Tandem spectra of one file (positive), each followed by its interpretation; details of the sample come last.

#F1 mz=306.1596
76.9791 2
76.9842 3
104.0530 5 C4H10NS+
112.0875 11 C5H10N3+ (C6H14N2O3S lost)
115.0872 5 C5H11N2O+ (C6H13N3O2S lost)
140.0819 5 C6H10N3O+ (C5H14N2O2S lost)
157.1086 3 C6H13N4O+ (C5H11NO2S lost)
158.0924 8 C6H12N3O2+ (C5H12N2OS lost)
174.0691 3
175.1192 37 C6H15N4O2+ (C5H9NOS lost)
184.0792 3 C9H14NOS+ (C2H10N4O2 lost)
223.1987 3
246.1285 9 C10H20N3O2S+ (CH4N2O lost)
247.1118 9 C10H19N2O3S+ (CH5N3 lost)
267.8834 3
272.1076 3
289.1324 22
295.8918 3
306.1599 100 C11H24N5O3S+ precursor
ID: Ion C11H24N5O3S+, likely [M+H]+ of C11H23N5O3S; structure open. Class: Carboxylic acids and derivatives. It comes off at 46 s.
Chance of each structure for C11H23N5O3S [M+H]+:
- Arginylmethionine, CSCCC(NC(=O)C(N)CCCNC(=N)N)C(=O)O: 0.21
- methionylarginine, CSCCC(N)C(=O)NC(CCCNC(=N)N)C(=O)O: 0.06
- none of these: 0.73

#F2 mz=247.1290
84.0451 10 C4H6NO+ (C6H13NO4 lost)
86.0971 100 C5H12N+ (C5H7NO5 lost)
87.1004 4
98.9848 4
102.0556 3 C4H8NO2+ (C6H11NO3 lost)
104.0535 3
116.0710 6
118.0867 8
124.0873 11
130.0503 4 C5H8NO3+ (C5H11NO2 lost)
148.0607 19 C5H10NO4+ (C5H9NO lost)
183.1132 15 C9H15N2O2+ (CH2O2 + H2O lost)
229.1182 8
247.1294 8 C10H19N2O5+ precursor
ID: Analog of Isoleucylglutamate (CCC(C)C(N)C(=O)NC(CCC(=O)O)C(=O)O); mass difference -14.0157, -CH2. Ion C10H19N2O5+, neutral C10H18N2O5. The formula is firmer than the structure. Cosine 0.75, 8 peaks. It comes off at 39 s.

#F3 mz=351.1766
81.0345 3
84.0815 14 C5H10N+
86.0973 20 C5H12N+
86.1021 3
108.0449 3
116.0714 7 C5H10NO2+
122.0601 4
129.1028 4 C6H13N2O+
130.0865 50 C6H12NO2+
150.0916 13 C9H12NO+
154.0496 9
164.1071 14 C10H14NO+ (C4H13NO7 lost)
168.0661 6 C8H10NO3+ (C6H17NO5 lost)
189.1238 11 C8H17N2O3+ (C6H10O5 lost)
198.1129 4 C10H16NO3+ (C4H11NO5 lost)
216.1237 5 C10H18NO4+ (C4H9NO4 lost)
221.1290 6 C12H17N2O2+ (C2H10O6 lost)
229.9385 7
230.1406 6 C11H20NO4+ (C3H7NO4 lost)
267.1343 100 C13H19N2O4+ (CH8O4 lost)
297.1450 18 C14H21N2O5+ (3 H2O lost)
315.1556 31 C14H23N2O6+ (2 H2O lost)
333.1663 11 C14H25N2O7+ (H2O lost)
ID: Ion C14H27N2O8+, likely [M+H]+ of C14H26N2O8; structure open. It comes off at 40 s.

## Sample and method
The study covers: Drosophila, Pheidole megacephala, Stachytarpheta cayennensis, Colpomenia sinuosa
Mass spectrometer: Q Exactive
Material: insect
Latitude and longitude as deposited: 21.64 N, 158.05 W
Method: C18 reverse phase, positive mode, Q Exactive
Extract: methanol-water (4:1)
Study: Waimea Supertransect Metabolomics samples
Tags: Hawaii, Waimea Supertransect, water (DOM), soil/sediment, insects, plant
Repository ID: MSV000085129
